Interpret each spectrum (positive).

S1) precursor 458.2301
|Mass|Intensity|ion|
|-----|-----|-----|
|110.0714|8|C5H8N3+|
|112.0757|10|C6H10NO+|
|116.0706|7|C5H10NO2+|
|120.0809|17||
|129.1023|23||
|136.0758|89|C8H10NO+|
|147.1129|7|C6H15N2O2+|
|165.0550|6|C9H9O3+|
|173.0923|11|C7H13N2O3+|
|182.0814|16|C9H12NO3+|
|212.0919|26|C10H14NO4+|
|214.1075|18|C10H16NO4+|
|215.1393|9|C10H19N2O3+|
|225.1237|10|C11H17N2O3+|
|229.1549|7|C11H21N2O3+|
|231.1131|5|C13H15N2O2+|
|246.1817|7|C11H24N3O3+|
|249.1243|6|C13H17N2O3+|
|249.1600|100|C14H21N2O2+|
|250.1638|8||
|259.1443|7|C15H19N2O2+|
|263.1391|7|C14H19N2O3+|
|277.1548|16|C15H21N2O3+|
|283.1443|7|C17H19N2O2+|
|295.1653|11|C15H23N2O4+|
|311.1603|18|C15H23N2O5+|
|342.2018|6|C16H28N3O5+|
|360.1921|8|C19H26N3O4+ loss of C5H6O2|
Assignment: C24H32N3O6+; most likely C24H31N3O6 as [M+H]+. No structure assigned. Estimated probability 1.00. tR 2.5 min.

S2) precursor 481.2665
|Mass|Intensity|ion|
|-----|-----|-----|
|110.0714|6|C5H8N3+|
|120.0809|4||
|129.1024|4||
|136.0759|4||
|156.0770|5|C6H10N3O2+|
|173.1287|47|C8H17N2O2+|
|182.0814|16|C9H12NO3+|
|201.1236|100|C9H17N2O3+|
|202.1270|5||
|255.1706|6|C13H23N2O3+|
|281.1499|35|C14H21N2O4+|
|300.1921|9|C14H26N3O4+|
Assignment: C23H37N4O7+; most likely C23H36N4O7 as [M+H]+. No structure assigned. Estimated probability 1.00. tR 2.5 min.
Chance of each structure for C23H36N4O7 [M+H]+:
  CCC(C)C(NC(=O)C(N)CO)C(=O)NC(C(=O)NC(Cc1ccc(O)cc1)C(=O)O)C(C)C (in silico): 0.06
  CC(C)CC(NC(=O)C(N)CO)C(=O)NC(C(=O)NC(Cc1ccc(O)cc1)C(=O)O)C(C)C (in silico): 0.04
  none of these: 0.90

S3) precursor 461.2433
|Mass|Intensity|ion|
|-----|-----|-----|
|157.0974|11|C7H13N2O2+|
|205.1007|11||
|229.1549|100|C11H21N2O3+|
|230.1585|7||
Assignment: The ion is C20H37N4O6S+. Class: Carboxylic acids and derivatives. Estimated probability 0.99. tR 2.6 min.

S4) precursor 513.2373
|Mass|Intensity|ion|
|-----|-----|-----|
|110.0714|16|C5H8N3+|
|116.0708|11|C5H10NO2+|
|120.0809|12||
|129.1024|21||
|136.0759|9|C8H10NO+|
|156.0771|7|C6H10N3O2+|
|166.0533|8|C5H12NO3S+|
|166.0863|9|C9H12NO2+|
|173.1287|33|C8H17N2O2+|
|175.0870|6|C10H11N2O+|
|175.1191|8|C6H15N4O2+|
|187.1078|7|C8H15N2O3+|
|201.1235|29|C9H17N2O3+|
|221.0925|19|C11H13N2O3+|
|229.1551|6|C11H21N2O3+|
|231.1132|8|C13H15N2O2+|
|249.1237|53|C13H17N2O3+|
|250.1277|6||
|251.1503|8|C12H19N4O2+|
|263.1395|9|C14H19N2O3+|
|267.1168|19||
|275.1067|6||
|295.1115|14|C14H19N2O3S+|
|296.0956|7|C14H18NO4S+|
|298.1768|6|C14H24N3O4+|
|313.1220|100|C14H21N2O4S+|
|314.1253|10||
|348.1595|12||
Assignment: C23H37N4O7S+; most likely C23H36N4O7S as [M+H]+. No structure assigned. Class: Carboxylic acids and derivatives. Estimated probability 0.98. tR 2.6 min.

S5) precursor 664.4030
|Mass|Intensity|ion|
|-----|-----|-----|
|110.0713|5|C5H8N3+|
|116.0707|7|C5H10NO2+|
|129.1023|9||
|155.0816|8|C7H11N2O2+|
|169.1337|12|C9H17N2O+|
|197.1286|12|C10H17N2O2+|
|212.0919|5|C10H14NO4+|
|213.1236|100|C10H17N2O3+|
|214.1272|5||
|226.1552|8|C11H20N3O2+|
|254.1502|20|C12H20N3O3+|
|263.1393|5|C14H19N2O3+|
|296.1970|5|C15H26N3O3+|
|308.1972|9|C16H26N3O3+|
|312.1922|5||
|325.2238|29|C16H29N4O3+|
|353.2187|53||
|354.2218|5||
|379.2711|5|C20H35N4O3+|
|407.2657|15||
|424.2923|40||
|425.2956|6||
|431.2619|7|C18H35N6O6+|
|452.2871|33|C22H38N5O5+|
|453.2903|4||
|544.3457|60|C24H46N7O7+|
|545.3485|11||
|628.3674|5||
Assignment: C32H54N7O8+; most likely C32H53N7O8 as [M+H]+. No structure assigned. Class: Polypeptides. Estimated probability 0.97. tR 2.6 min.

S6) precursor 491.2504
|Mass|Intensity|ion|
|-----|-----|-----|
|103.0391|8|C4H7O3+|
|120.0809|4||
|133.0860|5||
|166.0865|14|C9H12NO2+|
|199.1079|33|C9H15N2O3+|
|201.1236|8|C9H17N2O3+|
|227.1029|100|C10H15N2O4+|
|228.1065|5||
|229.1186|7|C10H17N2O4+|
|260.0924|3||
|263.1394|48|C14H19N2O3+|
|264.1431|4||
|265.1550|13|C14H21N2O3+|
|279.1341|4|C14H19N2O4+|
|326.1715|24|C15H24N3O5+|
|407.1607|12||
|491.2511|5|C24H35N4O7+ (precursor)|
Assignment: C24H35N4O7+; most likely C24H34N4O7 as [M+H]+. No structure assigned. Estimated probability 0.97. tR 2.6 min.
Chance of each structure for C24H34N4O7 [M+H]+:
  CC(C)C(NC(=O)C(CCC(=O)O)NC(=O)C1CCCN1)C(=O)NC(Cc1ccccc1)C(=O)O (in silico): 0.13
  none of these: 0.87

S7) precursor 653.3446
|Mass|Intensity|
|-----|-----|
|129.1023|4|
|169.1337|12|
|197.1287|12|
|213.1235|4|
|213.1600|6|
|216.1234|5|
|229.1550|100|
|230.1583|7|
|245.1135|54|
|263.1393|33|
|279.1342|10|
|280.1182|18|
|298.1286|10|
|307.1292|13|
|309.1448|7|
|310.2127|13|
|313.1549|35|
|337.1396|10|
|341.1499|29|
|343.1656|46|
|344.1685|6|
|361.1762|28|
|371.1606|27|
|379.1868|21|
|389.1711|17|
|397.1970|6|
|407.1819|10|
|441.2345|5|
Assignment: No annotation. tR 2.7 min.

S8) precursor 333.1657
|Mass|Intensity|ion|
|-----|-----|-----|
|110.0714|4||
|115.0391|15|C5H7O3+|
|120.0809|10||
|129.1022|5||
|132.1020|100|C6H14NO2+|
|133.1052|4||
|140.0706|4|C7H10NO2+|
|155.1180|9|C8H15N2O+|
|156.0657|28|C7H10NO3+|
|166.0501|8|C8H8NO3+|
|173.1286|43|C8H17N2O2+|
|174.0762|51|C7H12NO4+|
|174.1320|5||
|183.0766|38|C8H11N2O3+|
|184.0606|25|C8H10NO4+|
|186.1127|5|C9H16NO3+|
|187.1158|6||
|201.1235|21|C9H17N2O3+|
|202.0711|75|C8H12NO5+|
|203.0742|5||
|217.1337|4||
|219.1342|32|C9H19N2O4+|
|221.0924|4||
|269.1497|10|C13H21N2O4+ loss of CH2O2 + H2O|
|270.1338|6|C13H20NO5+ loss of CH5NO2|
|274.1073|4||
|297.1448|14|C14H21N2O5+ loss of 2 H2O|
|315.1548|9|C14H23N2O6+ loss of H2O|
Assignment: C14H25N2O7+; most likely C14H24N2O7 as [M+H]+. No structure assigned. Estimated probability 0.99. tR 2.7 min.

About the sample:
Acquired on: Q Exactive
Preparation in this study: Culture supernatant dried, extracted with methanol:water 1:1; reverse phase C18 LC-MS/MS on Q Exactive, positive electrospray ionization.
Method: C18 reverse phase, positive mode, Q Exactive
Run type: medium control
Extract: methanol-water (1:1)
Project: Populus trees 153 microbial isolates
